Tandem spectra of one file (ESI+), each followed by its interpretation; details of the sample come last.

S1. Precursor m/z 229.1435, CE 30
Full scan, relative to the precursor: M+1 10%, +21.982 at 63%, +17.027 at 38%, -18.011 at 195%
67.0543 11 C5H7+
70.0651 30
71.0492 54 C4H7O+
81.0705 7 C6H9+
86.0969 13
91.0547 18 C7H7+
93.0701 8 C7H9+
105.0697 8 C8H9+
125.0598 7 C7H9O2+
131.0856 17 C10H11+ (C2H10O4 lost)
133.1013 100 C10H13+ (C2H8O4 lost)
147.1168 24 C11H15+ (CH6O4 lost)
149.0962 8 C10H13O+ (C2H8O3 lost)
151.1116 15 C10H15O+ (C2H6O3 lost)
175.1118 39 C12H15O+ (3 H2O lost)
193.1225 67 C12H17O2+ (2 H2O lost)
201.1235 15
211.1328 8 C12H19O3+ (H2O lost)
What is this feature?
C12H21O4+ fits the precursor and fragments; [M+H]+ of C12H20O4. Structure not assigned. Eluted at 6.9 min.

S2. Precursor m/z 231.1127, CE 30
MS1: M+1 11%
56.0498 2 C3H6N+
74.0236 4 C2H4NO2+
102.0550 2 C4H8NO2+
130.0651 14 C9H8N+ indolylmethyl (quinolinium)
144.0806 8 C10H10N+ (C3H5NO2 lost)
146.0603 8 C9H8NO+ (C4H7NO lost)
154.0657 5 C11H8N+ (C2H7NO2 lost)
157.0890 3
158.0965 100 C11H12N+ (C2H3NO2 lost)
168.0808 16 C12H10N+ (CH5NO2 lost)
188.0706 34 C11H10NO2+ (C2H5N lost)
214.0630 2
214.0863 43 C13H12NO2+ (NH3 lost)
231.1129 47 C13H15N2O2+ precursor
Annotation?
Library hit: Tetrahydroharman-3-carboxylic acid; C13H14N2O2; [M+H]+; CC1NC(C(=O)O)Cc2c1[nH]c1ccccc21. Compound class: Alkaloids and derivatives > Harmala alkaloids. Eluted at 6.9 min.

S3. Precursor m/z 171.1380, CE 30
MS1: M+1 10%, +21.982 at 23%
67.0544 10 C5H7+
69.0699 7 C5H9+
71.0491 100 C4H7O+
72.0439 4
72.0803 4
79.0546 7 C6H7+ (C4H12O2 lost)
81.0698 3
83.0852 3
85.0652 17 C5H9O+ (C5H10O lost)
89.0712 6
93.0701 10 C7H9+ (C3H10O2 lost)
97.0650 6 C6H9O+ (C4H10O lost)
107.0856 10 C8H11+ (C2H8O2 lost)
109.1012 5 C8H13+ (C2H6O2 lost)
135.1167 14 C10H15+ (2 H2O lost)
143.0848 3
153.1275 7 C10H17O+ (H2O lost)
171.1366 35 C10H19O2+ precursor
What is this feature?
Composition C10H19O2+; not identified further. Possibly formed in the source. Confidence 1.00. Eluted at 6.9 min.

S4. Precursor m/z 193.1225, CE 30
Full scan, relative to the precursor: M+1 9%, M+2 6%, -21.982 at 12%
67.0544 10 C5H7+
69.0697 4 C5H9+
71.0491 6 C4H7O+
79.0545 7 C6H7+
81.0704 8 C6H9+
91.0546 23 C7H7+
93.0701 9 C7H9+
105.0700 14 C8H9+ (C4H8O2 lost)
107.0858 5 C8H11+ (C4H6O2 lost)
119.0857 8 C9H11+ (C3H6O2 lost)
125.0599 6 C7H9O2+ (C5H8 lost)
131.0856 12 C10H11+ (C2H6O2 lost)
133.0645 7 C9H9O+ (C3H8O lost)
133.1012 100 C10H13+ (C2H4O2 lost)
147.1170 21 C11H15+ (CH2O2 lost)
149.0963 16 C10H13O+ (C2H4O lost)
175.1118 34 C12H15O+ (H2O lost)
193.1224 40 C12H17O2+ precursor
What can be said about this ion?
Composition C12H17O2+; not identified further. Confidence 1.00. Possibly an in-source product of S1. Eluted at 6.9 min.

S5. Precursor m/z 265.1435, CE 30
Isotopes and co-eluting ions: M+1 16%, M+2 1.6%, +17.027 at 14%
119.0855 18 C9H11+
135.0805 33 C9H11O+
147.0804 15 C10H11O+
159.0806 15 C11H11O+
159.1168 17 C12H15+
161.0962 20 C11H13O+
165.0911 17 C10H13O2+
175.0756 41 C11H11O2+ (C4H10O2 lost)
175.1117 19 C12H15O+ (C3H6O3 lost)
187.1118 26 C13H15O+ (C2H6O3 lost)
193.0858 14 C11H13O3+ (C4H8O lost)
201.1275 23 C14H17O+ (CH2O2 + H2O lost)
203.1068 35 C13H15O2+ (C2H6O2 lost)
211.1120 14 C15H15O+ (3 H2O lost)
217.1225 18 C14H17O2+ (CH4O2 lost)
229.1224 21 C15H17O2+ (2 H2O lost)
247.1329 55 C15H19O3+ (H2O lost)
265.1434 100 C15H21O4+ precursor
What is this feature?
Composition C15H21O4+; not identified further. Possibly formed in the source. Confidence 1.00. Eluted at 6.9 min.

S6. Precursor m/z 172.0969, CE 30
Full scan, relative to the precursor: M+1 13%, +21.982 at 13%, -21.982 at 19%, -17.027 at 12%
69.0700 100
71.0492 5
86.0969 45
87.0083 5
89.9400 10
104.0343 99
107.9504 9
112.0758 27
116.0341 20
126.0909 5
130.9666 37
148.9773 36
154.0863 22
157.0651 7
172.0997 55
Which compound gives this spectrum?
Unknown. Eluted at 6.9 min.

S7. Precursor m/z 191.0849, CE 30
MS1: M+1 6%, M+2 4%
72.0444 15 C3H6NO+
78.0375 13 C2H8NS+
102.0374 12 C4H8NS+ (C3H7NO2 lost)
103.0213 43 C4H7OS+ (C3H8N2O lost)
105.9628 3
114.0372 14 C5H8NS+ (C2H7NO2 lost)
114.0549 100 C5H8NO2+ (C2H7NS lost)
120.0477 59 C4H10NOS+ (C3H5NO lost)
131.0638 10 C5H11N2S+ (C2H4O2 lost)
131.0855 9
132.0478 15 C5H10NOS+ (C2H5NO lost)
139.9824 4
145.1012 4
149.0744 52 C5H13N2OS+ (C2H2O lost)
162.0582 4
167.9773 15
174.0583 15 C7H12NO2S+ (NH3 lost)
191.0850 79 C7H15N2O2S+ precursor
What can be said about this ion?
Composition C7H15N2O2S+; not identified further. Class: Carboxylic acids and derivatives. Confidence 1.00. Eluted at 7.0 min.

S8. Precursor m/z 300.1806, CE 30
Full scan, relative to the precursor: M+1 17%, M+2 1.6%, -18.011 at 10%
111.0440 3
119.0856 3
135.0805 5 C9H11O+
159.0809 3
159.1168 3
161.0960 4
165.0913 3
175.0753 8
175.1123 4 C12H15O+
187.1116 6 C13H15O+
199.1116 4
201.1273 5 C14H17O+ (CH9NO4 lost)
203.1066 7 C13H15O2+ (C2H11NO3 lost)
211.1120 4
217.1225 5 C14H17O2+ (CH9NO3 lost)
229.1223 6 C15H17O2+ (H9NO3 lost)
247.1330 26 C15H19O3+ (2 H2O + NH3 lost)
265.1434 100 C15H21O4+ (H2O + NH3 lost)
Identity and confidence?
Composition C15H26NO5+; not identified further. Confidence 1.00. Eluted at 6.9 min.

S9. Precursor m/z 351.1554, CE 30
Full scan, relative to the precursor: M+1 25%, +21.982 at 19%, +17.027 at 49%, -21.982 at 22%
70.0652 14 C4H8N+
72.0807 8 C4H10N+
84.0814 16 C5H10N+
86.0969 38 C5H12N+
116.0706 29 C5H10NO2+
120.0805 8 C8H10N+
130.0865 7 C6H12NO2+
136.0758 11 C8H10NO+
173.1291 8 C8H17N2O2+
202.1228 15 C13H16NO+
234.1686 7
245.1286 8 C14H17N2O2+
277.1546 8 C15H21N2O3+ (C2H2O3 lost)
291.1342 24 C15H19N2O4+ (C2H4O2 lost)
305.1517 8
309.1458 13
333.1457 42 C17H21N2O5+ (H2O lost)
351.1555 100 C17H23N2O6+ precursor
Identity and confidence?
Likely formula C17H22N2O6 ([M+H]+, ion C17H23N2O6+). Confidence 0.76. Eluted at 6.9 min.

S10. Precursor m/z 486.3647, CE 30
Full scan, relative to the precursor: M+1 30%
53.9397 2
54.0385 3
70.0651 11 C4H8N+
72.0806 7 C4H10N+
84.0449 2
84.0812 13 C5H10N+
86.0969 68 C5H12N+
110.0706 2
116.0702 2
126.0543 2
129.1023 16 C6H13N2O+
130.0863 8 C6H12NO2+
147.1129 22 C6H15N2O2+
199.1804 25 C11H23N2O+
209.2249 5
227.1752 11 C12H23N2O2+
260.1971 15 C12H26N3O3+
486.3651 100 C24H48N5O5+ precursor
Identity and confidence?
Composition C24H48N5O5+; not identified further. Class: Polypeptides. Confidence 1.00. Eluted at 7.0 min.

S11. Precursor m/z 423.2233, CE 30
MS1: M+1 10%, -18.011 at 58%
70.0652 12 C4H8N+
72.0808 17 C4H10N+
74.0599 4
84.0814 9 C5H10N+
86.0968 16 C5H12N+
116.0702 3
120.0808 100 C8H10N+
129.1020 26 C6H13N2O+
130.0502 3
130.0868 3
157.0976 9 C7H13N2O2+
183.1130 5 C9H15N2O2+
249.1240 11 C13H17N2O3+
259.1443 4 C15H19N2O2+
267.1337 45 C13H19N2O4+
280.1668 5
304.1664 7 C16H22N3O3+
405.2151 13
Annotation?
Likely formula C20H30N4O6 ([M+H]+, ion C20H31N4O6+). Class: Polypeptides. Confidence 0.98. Eluted at 7.0 min.
Possible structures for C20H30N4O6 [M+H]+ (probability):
  CC(C)C(NC(=O)CN)C(=O)NC(Cc1ccccc1)C(=O)NC(C(=O)O)C(C)O (in silico), p=17%
  none of these, p=83%

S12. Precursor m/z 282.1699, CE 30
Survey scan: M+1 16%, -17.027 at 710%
95.0494 3
119.0855 4
135.0806 7 C9H11O+
159.0804 4
159.1167 4 C12H15+
161.0960 5 C11H13O+
165.0911 5 C10H13O2+
175.0755 9
175.1118 6 C12H15O+
187.1117 7 C13H15O+ (C2H9NO3 lost)
201.1272 6 C14H17O+ (CH7NO3 lost)
203.1068 8 C13H15O2+ (C2H9NO2 lost)
211.1119 4 C15H15O+ (H9NO3 lost)
217.1224 5 C14H17O2+ (CH7NO2 lost)
229.1223 6 C15H17O2+ (2 H2O + NH3 lost)
247.1328 24 C15H19O3+ (H2O + NH3 lost)
265.1434 100 C15H21O4+ (NH3 lost)
282.1702 4 C15H24NO4+ precursor
Annotation?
Likely formula C15H20O4 ([M+NH4]+, ion C15H24NO4+). Class: Prenol lipids. Confidence 0.97. Eluted at 6.9 min.

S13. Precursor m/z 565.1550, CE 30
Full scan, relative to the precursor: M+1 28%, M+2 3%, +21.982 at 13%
295.0601 53 C17H11O5+
307.0602 29 C18H11O5+
325.0706 64 C18H13O6+
337.0705 50 C19H13O6+
349.0704 70
361.0699 29
379.0812 100
391.0810 60
409.0917 61
427.1027 79 C22H19O9+
433.0923 29 C24H17O8+
457.1119 31 C23H21O10+
469.1129 50 C24H21O10+ (C2H8O4 lost)
481.1130 40 C25H21O10+ (CH8O4 lost)
499.1235 55 C25H23O11+ (CH6O3 lost)
511.1239 90 C26H23O11+ (3 H2O lost)
529.1343 73 C26H25O12+ (2 H2O lost)
547.1445 57 C26H27O13+ (H2O lost)
Best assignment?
Neutral formula C26H28O14 ([M+H]+); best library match Isoschaftoside, SMILES c1cc(O)ccc1-c1cc(=O)c2c(O)c(C3OCC(O)C(O)C3O)c(O)c(C3OC(CO)C(O)C(O)C3O)c2o1. Belongs to Flavonoids. Eluted at 6.9 min.

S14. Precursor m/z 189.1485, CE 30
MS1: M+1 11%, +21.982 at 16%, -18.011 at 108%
67.0544 8 C5H7+
69.0698 7 C5H9+
71.0491 100 C4H7O+
79.0546 5 C6H7+
85.0652 20 C5H9O+
93.0702 9 C7H9+ (C3H12O3 lost)
105.0699 4 C8H9+ (C2H12O3 lost)
107.0853 7 C8H11+ (C2H10O3 lost)
119.0858 7 C9H11+ (CH10O3 lost)
133.1014 6
135.1170 13 C10H15+ (3 H2O lost)
143.0859 7
145.1012 4
147.0807 7
153.1280 10 C10H17O+ (2 H2O lost)
161.0961 23
171.0807 7
171.1379 65 C10H19O2+ (H2O lost)
Best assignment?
Likely formula C10H20O3 ([M+H]+, ion C10H21O3+). Confidence 0.93. Eluted at 6.9 min.
Possible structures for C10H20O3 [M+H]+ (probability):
  10-Hydroxydecanoic acid, O=C(O)CCCCCCCCCO, p=6%
  2,6-Dimethyl-7-octene-2,3,6-triol, C=CC(C)(O)CCC(O)C(C)(C)O, p=4%
  none of these, p=90%

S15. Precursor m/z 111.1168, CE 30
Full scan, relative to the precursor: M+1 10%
55.0545 25 C4H7+ (C4H8 lost)
57.0701 2
69.0699 100 C5H9+ (C3H6 lost)
83.0860 4
88.0047 2
111.1168 2 C8H15+ precursor
What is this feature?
Composition C8H15+; not identified further. Confidence 1.00. Eluted at 7.0 min.

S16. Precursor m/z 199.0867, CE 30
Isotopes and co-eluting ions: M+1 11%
74.0963 2
181.0760 91 C12H9N2+ (H2O lost)
199.0867 100 C12H11N2O+ precursor
Which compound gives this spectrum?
Likely formula C12H10N2O ([M+H]+, ion C12H11N2O+). Confidence 0.99. Eluted at 6.8 min.
Possible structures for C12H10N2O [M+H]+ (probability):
  OCc1nccc2c1[nH]c1ccccc12, p=18%
  9H-pyrido[3,4-b]indol-3-ylmethanol, OCc1cc2c(cn1)[nH]c1ccccc12, p=9%
  none of these, p=73%

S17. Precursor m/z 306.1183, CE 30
70.0651 10 C4H8N+
72.0806 5 C4H10N+
84.0812 7 C5H10N+
86.0968 100 C5H12N+
128.0343 21 C5H6NO3+
129.0182 12 C5H5O4+
132.1020 32 C6H14NO2+
139.0024 6
146.0450 4 C5H8NO4+
157.0131 4 C6H5O5+
175.1191 5
196.0969 24 C10H14NO3+
214.1076 5 C10H16NO4+ (C2H4O4 lost)
224.0917 16 C11H14NO4+ (CH6O4 lost)
242.1025 34 C11H16NO5+ (CH2O2 + H2O lost)
260.1130 55 C11H18NO6+ (CH2O2 lost)
272.1714 10
288.1318 14
Best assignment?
Likely formula C12H19NO8 ([M+H]+, ion C12H20NO8+). Class: Carboxylic acids and derivatives. Confidence 0.98. Eluted at 6.9 min.
Possible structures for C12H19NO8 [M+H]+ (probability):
  CCC(C)C(NC(=O)CC(O)(CC(=O)O)C(=O)O)C(=O)O (in silico), p=9%
  CCC(C)C(NC(=O)C(O)(CC(=O)O)CC(=O)O)C(=O)O (in silico), p=6%
  none of these, p=85%

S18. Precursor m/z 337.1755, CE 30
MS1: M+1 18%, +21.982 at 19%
70.0650 3
72.0806 3
84.0812 100 C5H10N+
86.0968 7 C5H12N+
98.0965 2
107.0492 10 C7H7O+
129.1021 20 C6H13N2O+
130.0861 6 C6H12NO2+
144.1020 12 C7H14NO2+
147.1131 3
171.1128 5 C8H15N2O2+
172.0969 2
189.1233 14 C8H17N2O3+
232.1333 70 C14H18NO2+
249.1601 2
295.1645 9 C15H23N2O4+ (C2H2O lost)
319.1649 13 C17H23N2O4+ (H2O lost)
337.1758 38 C17H25N2O5+ precursor
Annotation?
Likely formula C17H24N2O5 ([M+H]+, ion C17H25N2O5+). Class: Carboxylic acids and derivatives. Confidence 0.97. Eluted at 6.8 min.
Possible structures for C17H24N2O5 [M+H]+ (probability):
  CC(=O)NC(CCCCNC(=O)CCc1ccc(O)cc1)C(=O)O (in silico), p=13%
  CC(=O)NC(CCCCNC(Cc1ccccc1)C(=O)O)C(=O)O, p=8%
  none of these, p=79%

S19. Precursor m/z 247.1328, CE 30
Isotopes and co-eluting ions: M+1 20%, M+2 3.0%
95.0494 24 C6H7O+
105.0699 15 C8H9+
109.0647 9 C7H9O+
119.0856 13 C9H11+
123.0804 22 C8H11O+
145.1013 15 C11H13+
157.1014 12 C12H13+ (C3H6O3 lost)
159.0805 13 C11H11O+ (C4H8O2 lost)
159.1170 13 C12H15+ (C3H4O3 lost)
173.0966 10 C12H13O+ (C3H6O2 lost)
173.1325 11 C13H17+ (C2H2O3 lost)
187.1118 17 C13H15O+ (C2H4O2 lost)
199.1118 29 C14H15O+ (CH4O2 lost)
201.1273 20 C14H17O+ (CH2O2 lost)
211.1116 16 C15H15O+ (2 H2O lost)
217.1224 16 C14H17O2+ (CH2O lost)
229.1225 23 C15H17O2+ (H2O lost)
247.1329 100 C15H19O3+ precursor
Which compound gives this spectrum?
Composition C15H19O3+; not identified further. Class: Prenol lipids. Confidence 1.00. Eluted at 6.9 min.

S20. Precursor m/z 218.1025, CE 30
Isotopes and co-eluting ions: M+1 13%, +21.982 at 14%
69.0700 15 C5H9+
86.0969 9 C5H12N+
104.0343 31 C3H6NO3+
112.0754 3
116.0342 7 C4H6NO3+
120.0807 3
154.0864 8 C8H12NO2+ (CH2O2 + H2O lost)
172.0968 100 C8H14NO3+ (CH2O2 lost)
200.0913 2
218.1018 2 C9H16NO5+ precursor
Annotation?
Likely formula C9H15NO5 ([M+H]+, ion C9H16NO5+). Class: Carboxylic acids and derivatives. Confidence 1.00. Eluted at 6.9 min.
Possible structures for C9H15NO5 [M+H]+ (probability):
  2-[(2-carboxyacetyl)amino]-3-methylpentanoic acid, CCC(C)C(NC(=O)CC(=O)O)C(=O)O (in silico), p=19%
  none of these, p=81%

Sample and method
MS platform: Thermo Q Exactive Orbitrap
Preparation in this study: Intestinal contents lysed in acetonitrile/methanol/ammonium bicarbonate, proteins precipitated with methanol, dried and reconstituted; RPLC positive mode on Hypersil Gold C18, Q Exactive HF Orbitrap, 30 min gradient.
Run type: pooled QC
This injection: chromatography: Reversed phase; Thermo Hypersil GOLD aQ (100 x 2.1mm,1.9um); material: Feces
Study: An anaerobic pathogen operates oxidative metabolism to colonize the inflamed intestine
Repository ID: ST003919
